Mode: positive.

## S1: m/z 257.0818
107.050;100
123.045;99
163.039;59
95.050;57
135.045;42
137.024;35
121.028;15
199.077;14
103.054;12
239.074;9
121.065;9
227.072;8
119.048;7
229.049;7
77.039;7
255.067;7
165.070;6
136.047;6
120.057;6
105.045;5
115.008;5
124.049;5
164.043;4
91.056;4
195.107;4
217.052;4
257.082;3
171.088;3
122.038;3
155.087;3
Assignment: Neutral formula C15H12O4 ([M+H]+); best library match Dihydrodaidzein, SMILES O=C1c2ccc(O)cc2OCC1c1ccc(O)cc1. Class: Isoflavonoids. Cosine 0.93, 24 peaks. RT = 3.8 min.
Assigned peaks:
- m/z 77.039 C6H5+ phenyl
- m/z 95.050 C6H7O+ (piece *c1ccc(O)cc1)
- m/z 103.054 C8H7+ (C7H6O4 lost)
- m/z 107.050 C7H7O+ (C8H6O3 lost)
- m/z 121.028 C7H5O2+ (C8H8O2 lost)
- m/z 121.065 C8H9O+ (C7H4O3 lost)
- m/z 123.045 C7H7O2+ (C8H6O2 lost)
- m/z 135.045 C8H7O2+ (C7H6O2 lost)
- m/z 137.024 C7H5O3+ (C8H8O lost)
- m/z 163.039 C9H7O3+ (piece *C1COc2cc(O)ccc2C1=O)
- m/z 165.070 C13H9+ (C2H4O4 lost)
- m/z 199.077 C13H11O2+ (C2H2O2 lost)
- m/z 227.072 C14H11O3+ (CH2O lost)
- m/z 257.082 precursor

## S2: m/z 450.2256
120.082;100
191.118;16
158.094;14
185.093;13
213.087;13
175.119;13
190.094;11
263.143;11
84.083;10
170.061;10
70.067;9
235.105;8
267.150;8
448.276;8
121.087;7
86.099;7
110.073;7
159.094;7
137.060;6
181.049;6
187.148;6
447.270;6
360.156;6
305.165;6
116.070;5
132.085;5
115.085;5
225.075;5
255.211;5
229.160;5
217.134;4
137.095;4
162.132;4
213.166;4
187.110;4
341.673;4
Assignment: Unknown. RT = 3.8 min

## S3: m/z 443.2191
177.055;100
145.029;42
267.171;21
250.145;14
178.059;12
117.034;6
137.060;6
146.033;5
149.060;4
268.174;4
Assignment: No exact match. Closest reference: Diferuloyl putrescine, COc1cc(C=CC(=O)NCCCCNC(=O)C=Cc2ccc(O)c(OC)c2)ccc1O ([M+H]+ 441.2020), shifted by +2.0157 (+H2). Ion C24H31N2O6+, neutral C24H30N2O6. Reads as two more hydrogens (a reduced form). The formula is firmer than the structure. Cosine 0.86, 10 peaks. RT = 3.9 min.
Assigned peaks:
- m/z 117.034 C8H5O+
- m/z 145.029 C9H5O2+
- m/z 149.060 C9H9O2+
- m/z 177.055 C10H9O3+
- m/z 250.145 C14H20NO3+ (C10H11NO3 lost)
- m/z 267.171 C14H23N2O3+ (C10H8O3 lost)

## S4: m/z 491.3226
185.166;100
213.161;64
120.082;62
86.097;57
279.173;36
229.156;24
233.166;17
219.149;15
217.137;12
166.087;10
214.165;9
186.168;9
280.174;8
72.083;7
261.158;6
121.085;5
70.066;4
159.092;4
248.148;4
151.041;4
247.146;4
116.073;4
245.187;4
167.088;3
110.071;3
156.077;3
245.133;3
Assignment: Ion C26H43N4O5+, likely [M+H]+ of C26H42N4O5; structure open. Likely class: Polypeptides. Confidence 0.96. RT = 3.9 min.
Assigned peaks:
- m/z 70.066 C4H8N+
- m/z 86.097 C5H12N+
- m/z 120.082 C8H10N+
- m/z 159.092 C10H11N2+
- m/z 166.087 C9H12NO2+
- m/z 185.166 C10H21N2O+
- m/z 213.161 C11H21N2O2+
- m/z 219.149 C13H19N2O+
- m/z 229.156 C11H21N2O3+
- m/z 233.166 C14H21N2O+
- m/z 247.146 C14H19N2O2+
- m/z 261.158 C10H21N4O4+
- m/z 279.173 C15H23N2O3+

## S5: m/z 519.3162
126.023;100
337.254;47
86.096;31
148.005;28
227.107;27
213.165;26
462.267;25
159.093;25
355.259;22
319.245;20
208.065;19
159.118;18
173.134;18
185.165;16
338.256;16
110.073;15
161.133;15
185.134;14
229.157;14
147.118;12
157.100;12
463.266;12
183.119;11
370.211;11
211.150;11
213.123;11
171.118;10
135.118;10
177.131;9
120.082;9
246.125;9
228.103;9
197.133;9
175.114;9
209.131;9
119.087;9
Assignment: Composition C25H44N4NaO6+; not identified further. Another ion of the same compound would help confirm this. Confidence 0.91. RT = 3.9 min.
Assigned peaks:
- m/z 86.096 C5H12N+
- m/z 120.082 C8H10N+
- m/z 135.118 C10H15+
- m/z 147.118 C11H15+
- m/z 159.093 C10H11N2+
- m/z 159.118 C12H15+
- m/z 161.133 C12H17+
- m/z 171.118 C13H15+
- m/z 173.134 C13H17+
- m/z 185.134 C14H17+
- m/z 185.165 C10H21N2O+
- m/z 197.133 C15H17+
- m/z 208.065 C13H8N2O+•
- m/z 211.150 C16H19+
- m/z 213.165 C16H21+
- m/z 228.103 C14H14NO2+
- m/z 246.125 C13H16N3O2+
- m/z 370.211 C19H29N3NaO3+ (C6H15NO3 lost)
- m/z 463.266 C22H38N3NaO6+•

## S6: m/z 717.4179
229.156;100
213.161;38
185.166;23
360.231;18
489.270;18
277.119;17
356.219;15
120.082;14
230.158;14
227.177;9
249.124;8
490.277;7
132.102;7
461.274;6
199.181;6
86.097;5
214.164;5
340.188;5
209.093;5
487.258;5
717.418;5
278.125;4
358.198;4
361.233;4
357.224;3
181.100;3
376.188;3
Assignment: Ion C36H57N6O9+, likely [M+H]+ of C36H56N6O9; structure open. Confidence 0.99. RT = 4.0 min.
Assigned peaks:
- m/z 86.097 C5H12N+
- m/z 120.082 C8H10N+
- m/z 132.102 C6H14NO2+
- m/z 185.166 C10H21N2O+
- m/z 199.181 C11H23N2O+
- m/z 209.093 C10H13N2O3+
- m/z 213.161 C11H21N2O2+
- m/z 227.177 C12H23N2O2+
- m/z 229.156 C11H21N2O3+
- m/z 249.124 C13H17N2O3+
- m/z 277.119 C14H17N2O4+
- m/z 340.188 C16H26N3O5+
- m/z 356.219 C17H30N3O5+
- m/z 358.198 C16H28N3O6+
- m/z 360.231 C20H30N3O3+
- m/z 487.258 C25H35N4O6+
- m/z 490.277 C22H40N3O9+

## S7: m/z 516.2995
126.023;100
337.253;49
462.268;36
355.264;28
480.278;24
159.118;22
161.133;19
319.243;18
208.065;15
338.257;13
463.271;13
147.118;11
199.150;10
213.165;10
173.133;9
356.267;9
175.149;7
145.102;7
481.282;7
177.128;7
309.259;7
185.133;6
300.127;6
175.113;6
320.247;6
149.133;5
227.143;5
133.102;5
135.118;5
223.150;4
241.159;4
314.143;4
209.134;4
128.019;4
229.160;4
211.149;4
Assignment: Ion C26H46NO7S+, likely [M+H]+ of C26H45NO7S; structure open. Confidence 0.99. RT = 4.0 min.
Chance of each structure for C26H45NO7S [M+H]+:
- 0.30 taurohyocholic acid, CC(CCC(=O)NCCS(=O)(=O)O)C1CCC2C3C(O)C(O)C4CC(O)CCC4(C)C3CCC12C
- 0.05 CC(CCC(=O)NCCS(=O)(=O)O)C1CCC2C3(O)CCC4CC(O)CCC4(C)C3CC(O)C12C
- 0.03 CC(CCC(=O)NCCS(=O)(=O)O)C1CCC2C3CC(O)C4CC(O)CCC4(C)C3CC(O)C12C
- 0.62 none of these
Assigned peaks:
- m/z 126.023 C2H8NO3S+
- m/z 128.019 CH6NO6+
- m/z 133.102 C10H13+
- m/z 135.118 C10H15+
- m/z 145.102 C11H13+
- m/z 147.118 C11H15+
- m/z 149.133 C11H17+
- m/z 159.118 C12H15+
- m/z 161.133 C12H17+
- m/z 173.133 C13H17+
- m/z 175.113 C12H15O+
- m/z 175.149 C13H19+
- m/z 177.128 C12H17O+
- m/z 185.133 C14H17+
- m/z 199.150 C15H19+
- m/z 208.065 C7H14NO4S+
- m/z 209.134 C16H17+
- m/z 211.149 C16H19+
- m/z 213.165 C16H21+
- m/z 223.150 C17H19+
- m/z 227.143 C16H19O+
- m/z 229.160 C16H21O+
- m/z 241.159 C17H21O+
- m/z 300.127 C14H22NO4S+
- m/z 309.259 C23H33+
- m/z 314.143 C15H24NO4S+
- m/z 319.243 C24H31+ (C2H15NO7S lost)
- m/z 337.253 C24H33O+ (C2H13NO6S lost)
- m/z 355.264 C24H35O2+ (C2H11NO5S lost)
- m/z 480.278 C26H42NO5S+ (2 H2O lost)

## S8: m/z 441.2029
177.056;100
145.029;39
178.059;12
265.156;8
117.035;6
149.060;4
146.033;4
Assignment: Diferuloyl putrescine, C24H28N2O6, [M+H]+, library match (level 2). SMILES COc1cc(C=CC(=O)NCCCCNC(=O)C=Cc2ccc(O)c(OC)c2)ccc1O. RT = 4.1 min.
Assigned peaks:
- m/z 117.035 C8H5O+
- m/z 145.029 C9H5O2+
- m/z 149.060 C9H9O2+ (piece *C=Cc1ccc(O)c(OC)c1)
- m/z 177.056 C10H9O3+ feruloyl acylium
- m/z 265.156 C14H21N2O3+ (piece *NCCCCNC(=O)C=Cc1ccc(O)c(OC)c1)

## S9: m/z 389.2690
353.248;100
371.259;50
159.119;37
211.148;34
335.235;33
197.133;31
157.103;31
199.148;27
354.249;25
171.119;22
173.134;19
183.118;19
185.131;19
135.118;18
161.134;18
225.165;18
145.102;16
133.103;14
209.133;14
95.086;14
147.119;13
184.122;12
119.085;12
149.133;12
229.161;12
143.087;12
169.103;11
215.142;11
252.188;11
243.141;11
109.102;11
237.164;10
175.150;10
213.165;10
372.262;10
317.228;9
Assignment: Composition C24H37O4+; not identified further. Confidence 1.00. RT = 4.2 min.
Assigned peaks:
- m/z 95.086 C7H11+
- m/z 109.102 C8H13+
- m/z 133.103 C10H13+
- m/z 135.118 C10H15+
- m/z 145.102 C11H13+
- m/z 147.119 C11H15+
- m/z 149.133 C11H17+
- m/z 157.103 C12H13+
- m/z 159.119 C12H15+
- m/z 161.134 C12H17+
- m/z 169.103 C13H13+
- m/z 173.134 C13H17+
- m/z 175.150 C13H19+
- m/z 183.118 C14H15+
- m/z 197.133 C15H17+ (C9H20O4 lost)
- m/z 199.148 C15H19+ (C9H18O4 lost)
- m/z 209.133 C16H17+ (C8H20O4 lost)
- m/z 211.148 C16H19+ (C8H18O4 lost)
- m/z 213.165 C16H21+ (C8H16O4 lost)
- m/z 225.165 C17H21+ (C7H16O4 lost)
- m/z 229.161 C16H21O+ (C8H16O3 lost)
- m/z 243.141 C16H19O2+ (C8H18O2 lost)
- m/z 252.188 C19H24+•
- m/z 317.228 C24H29+ (H8O4 lost)
- m/z 353.248 C24H33O2+ (2 H2O lost)
- m/z 371.259 C24H35O3+ (H2O lost)

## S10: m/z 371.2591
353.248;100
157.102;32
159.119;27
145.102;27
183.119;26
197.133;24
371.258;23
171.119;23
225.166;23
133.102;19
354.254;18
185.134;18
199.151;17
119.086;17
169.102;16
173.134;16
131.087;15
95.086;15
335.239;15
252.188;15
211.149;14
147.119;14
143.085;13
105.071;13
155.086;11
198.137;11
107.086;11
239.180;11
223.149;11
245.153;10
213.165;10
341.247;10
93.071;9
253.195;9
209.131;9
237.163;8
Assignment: Composition C24H35O3+; not identified further. Likely class: Steroids and steroid derivatives. Confidence 1.00. RT = 4.2 min.
Assigned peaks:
- m/z 93.071 C7H9+
- m/z 95.086 C7H11+
- m/z 105.071 C8H9+
- m/z 107.086 C8H11+
- m/z 119.086 C9H11+
- m/z 131.087 C10H11+
- m/z 133.102 C10H13+
- m/z 143.085 C11H11+
- m/z 145.102 C11H13+
- m/z 155.086 C12H11+
- m/z 157.102 C12H13+
- m/z 169.102 C13H13+
- m/z 171.119 C13H15+
- m/z 173.134 C13H17+ (C11H18O3 lost)
- m/z 183.119 C14H15+ (C10H20O3 lost)
- m/z 185.134 C14H17+ (C10H18O3 lost)
- m/z 197.133 C15H17+ (C9H18O3 lost)
- m/z 211.149 C16H19+ (C8H16O3 lost)
- m/z 213.165 C16H21+ (C8H14O3 lost)
- m/z 223.149 C17H19+ (C7H16O3 lost)
- m/z 225.166 C17H21+ (C7H14O3 lost)
- m/z 239.180 C18H23+ (C6H12O3 lost)
- m/z 252.188 C19H24+•
- m/z 253.195 C19H25+ (C5H10O3 lost)
- m/z 335.239 C24H31O+ (2 H2O lost)
- m/z 353.248 C24H33O2+ (H2O lost)
- m/z 371.258 precursor

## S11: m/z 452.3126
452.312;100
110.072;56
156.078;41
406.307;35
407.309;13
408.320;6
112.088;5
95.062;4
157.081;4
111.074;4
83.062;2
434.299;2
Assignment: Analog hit: FA 18:2 amide of histidine | [M+H]+ | delta +34.0055 | +H2O2. That gives C24H41N3O5 ([M+H]+). Reads as two hydroxyls across a double bond. The link is tentative. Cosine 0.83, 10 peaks. RT = 4.3 min.
Assigned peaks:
- m/z 83.062 C4H7N2+
- m/z 95.062 C5H7N2+
- m/z 110.072 C5H8N3+
- m/z 112.088 C5H10N3+
- m/z 156.078 C6H10N3O2+
- m/z 406.307 C23H40N3O3+ (CH2O2 lost)
- m/z 452.312 precursor

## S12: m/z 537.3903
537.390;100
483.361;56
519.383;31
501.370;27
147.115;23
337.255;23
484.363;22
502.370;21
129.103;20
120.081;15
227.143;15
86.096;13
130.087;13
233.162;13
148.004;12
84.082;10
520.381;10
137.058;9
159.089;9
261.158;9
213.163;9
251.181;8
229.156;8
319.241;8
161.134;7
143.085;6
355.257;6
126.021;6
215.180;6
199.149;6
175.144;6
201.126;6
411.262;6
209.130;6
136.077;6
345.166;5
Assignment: Ion C30H53N2O6+, likely [M+H]+ of C30H52N2O6; structure open. Confidence 0.94. RT = 4.3 min.
Chance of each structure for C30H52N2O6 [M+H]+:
- 0.30 Lys-CA, CC(CCC(=O)NC(CCCCN)C(=O)O)C1CCC2C3C(O)CC4CC(O)CCC4(C)C3CC(O)C12C
- 0.05 CC(CCC(=O)NC(CCCCN)C(=O)O)C1CCC2C3CC(O)C4CC(O)CCC4(C)C3CC(O)C12C (in silico)
- 0.65 none of these
Assigned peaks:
- m/z 84.082 C5H10N+
- m/z 120.081 C8H10N+
- m/z 129.103 C6H13N2O+
- m/z 130.087 C6H12NO2+
- m/z 136.077 C8H10NO+
- m/z 161.134 C12H17+
- m/z 175.144 C8H19N2O2+
- m/z 199.149 C15H19+
- m/z 209.130 C11H17N2O2+
- m/z 215.180 C16H23+
- m/z 229.156 C11H21N2O3+
- m/z 251.181 C19H23+
- m/z 319.241 C19H31N2O2+
- m/z 411.262 C22H37NO6+•
- m/z 483.361 C30H47N2O3+ (3 H2O lost)
- m/z 501.370 C30H49N2O4+ (2 H2O lost)
- m/z 519.383 C30H51N2O5+ (H2O lost)
- m/z 537.390 precursor

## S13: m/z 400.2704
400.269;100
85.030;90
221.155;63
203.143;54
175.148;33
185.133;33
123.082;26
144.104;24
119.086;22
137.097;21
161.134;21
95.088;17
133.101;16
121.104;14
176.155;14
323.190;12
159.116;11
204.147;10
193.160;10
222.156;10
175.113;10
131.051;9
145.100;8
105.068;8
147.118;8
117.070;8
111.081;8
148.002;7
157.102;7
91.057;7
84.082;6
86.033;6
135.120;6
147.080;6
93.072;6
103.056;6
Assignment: Composition C21H38NO6+; not identified further. Confidence 1.00. RT = 4.4 min.
Assigned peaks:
- m/z 84.082 C5H10N+
- m/z 85.030 C4H5O2+
- m/z 111.081 C7H11O+
- m/z 117.070 C9H9+
- m/z 119.086 C9H11+
- m/z 123.082 C8H11O+
- m/z 131.051 C9H7O+
- m/z 137.097 C9H13O+
- m/z 147.118 C11H15+
- m/z 157.102 C12H13+
- m/z 161.134 C12H17+
- m/z 175.113 C12H15O+
- m/z 185.133 C14H17+
- m/z 193.160 C13H21O+
- m/z 203.143 C14H19O+ (C7H19NO5 lost)
- m/z 221.155 C14H21O2+ (C7H17NO4 lost)
- m/z 400.269 precursor

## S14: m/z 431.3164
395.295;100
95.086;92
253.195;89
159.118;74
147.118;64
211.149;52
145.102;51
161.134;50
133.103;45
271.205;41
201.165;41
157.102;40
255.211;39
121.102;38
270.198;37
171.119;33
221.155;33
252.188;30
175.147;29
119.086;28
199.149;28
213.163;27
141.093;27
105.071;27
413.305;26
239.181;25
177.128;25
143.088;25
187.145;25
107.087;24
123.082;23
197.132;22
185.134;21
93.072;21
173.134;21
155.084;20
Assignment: Level 3: related to the [M+H-2H2O]+ ion of a known compound, CC(CCC(O)CCO)C1CCC2C3C(O)CC4CC(O)CCC4(C)C3CC(O)C12C, with +CO (+27.9949 Da). Ion formula C27H43O4+. Treat the relationship as a lead only. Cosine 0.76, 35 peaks. RT = 4.5 min.
Assigned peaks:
- m/z 95.086 C7H11+
- m/z 105.071 C8H9+
- m/z 119.086 C9H11+
- m/z 121.102 C9H13+
- m/z 123.082 C8H11O+
- m/z 145.102 C11H13+
- m/z 147.118 C11H15+
- m/z 157.102 C12H13+
- m/z 159.118 C12H15+
- m/z 161.134 C12H17+
- m/z 171.119 C13H15+
- m/z 173.134 C13H17+
- m/z 177.128 C12H17O+
- m/z 185.134 C14H17+
- m/z 199.149 C15H19+
- m/z 201.165 C15H21+
- m/z 211.149 C16H19+
- m/z 239.181 C18H23+ (C9H20O4 lost)
- m/z 253.195 C19H25+ (C8H18O4 lost)
- m/z 255.211 C19H27+ (C8H16O4 lost)
- m/z 395.295 C27H39O2+ (2 H2O lost)
- m/z 413.305 C27H41O3+ (H2O lost)

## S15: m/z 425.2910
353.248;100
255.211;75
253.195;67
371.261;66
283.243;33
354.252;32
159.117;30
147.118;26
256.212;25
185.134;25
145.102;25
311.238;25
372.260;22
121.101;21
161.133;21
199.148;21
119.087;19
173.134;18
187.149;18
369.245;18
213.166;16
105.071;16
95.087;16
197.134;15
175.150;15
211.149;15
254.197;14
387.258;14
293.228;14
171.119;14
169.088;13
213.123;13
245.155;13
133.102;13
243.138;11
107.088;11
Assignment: Ion C24H41O6+, likely [M+H]+ of C24H40O6; structure open. Likely class: Steroids and steroid derivatives. Confidence 0.90. RT = 4.5 min.
Assigned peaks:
- m/z 95.087 C7H11+
- m/z 105.071 C8H9+
- m/z 121.101 C9H13+
- m/z 133.102 C10H13+
- m/z 145.102 C11H13+
- m/z 147.118 C11H15+
- m/z 159.117 C12H15+
- m/z 161.133 C12H17+
- m/z 171.119 C13H15+
- m/z 173.134 C13H17+
- m/z 175.150 C13H19+
- m/z 185.134 C14H17+
- m/z 187.149 C14H19+
- m/z 197.134 C15H17+
- m/z 211.149 C16H19+
- m/z 283.243 C21H31+ (C3H10O6 lost)
- m/z 293.228 C22H29+ (C2H12O6 lost)
- m/z 311.238 C22H31O+ (C2H10O5 lost)
- m/z 353.248 C24H33O2+ (H8O4 lost)
- m/z 371.261 C24H35O3+ (3 H2O lost)

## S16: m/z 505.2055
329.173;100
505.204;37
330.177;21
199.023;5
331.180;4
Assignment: Ion C24H34NaO10+, likely [M+Na]+ of C24H34O10; structure open. Confidence 0.93. RT = 4.5 min.
Assigned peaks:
- m/z 199.023 C6H8NaO6+
- m/z 329.173 C18H26NaO4+ (C6H8O6 lost)
- m/z 505.204 precursor

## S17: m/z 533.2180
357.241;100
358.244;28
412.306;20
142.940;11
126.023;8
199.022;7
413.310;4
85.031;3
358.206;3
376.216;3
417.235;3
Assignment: No confident match or formula. RT = 4.6 min

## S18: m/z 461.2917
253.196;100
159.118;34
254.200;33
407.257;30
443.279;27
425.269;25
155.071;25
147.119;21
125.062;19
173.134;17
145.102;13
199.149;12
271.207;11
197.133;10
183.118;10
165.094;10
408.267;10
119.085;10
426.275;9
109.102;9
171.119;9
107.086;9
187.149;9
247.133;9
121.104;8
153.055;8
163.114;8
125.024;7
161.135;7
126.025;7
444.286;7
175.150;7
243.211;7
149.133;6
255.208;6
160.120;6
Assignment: Composition C27H41O6+; not identified further. Likely class: Steroids and steroid derivatives. Confidence 0.99. RT = 4.7 min.
Assigned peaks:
- m/z 107.086 C8H11+
- m/z 109.102 C8H13+
- m/z 119.085 C9H11+
- m/z 125.024 C6H5O3+
- m/z 145.102 C11H13+
- m/z 147.119 C11H15+
- m/z 149.133 C11H17+
- m/z 153.055 C8H9O3+
- m/z 155.071 C8H11O3+
- m/z 159.118 C12H15+
- m/z 173.134 C13H17+
- m/z 175.150 C13H19+
- m/z 183.118 C14H15+
- m/z 187.149 C14H19+
- m/z 197.133 C15H17+
- m/z 199.149 C15H19+
- m/z 243.211 C18H27+
- m/z 247.133 C15H19O3+
- m/z 253.196 C19H25+
- m/z 271.207 C19H27O+ (C8H14O5 lost)
- m/z 408.267 C27H36O3+•
- m/z 425.269 C27H37O4+ (2 H2O lost)
- m/z 443.279 C27H39O5+ (H2O lost)

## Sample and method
Species: Mus musculus
Acquired on: maXis
Time: day 15
Extract: 50% methanol
Sex: female
Health: unhealthy (Salmonella infected)
Material: feces
Method: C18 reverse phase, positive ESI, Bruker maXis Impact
Treatment: Salmonella infection
Study: SEED - Mouse Fecal Samples
Keywords: mouse, fecal, CMI, SEED
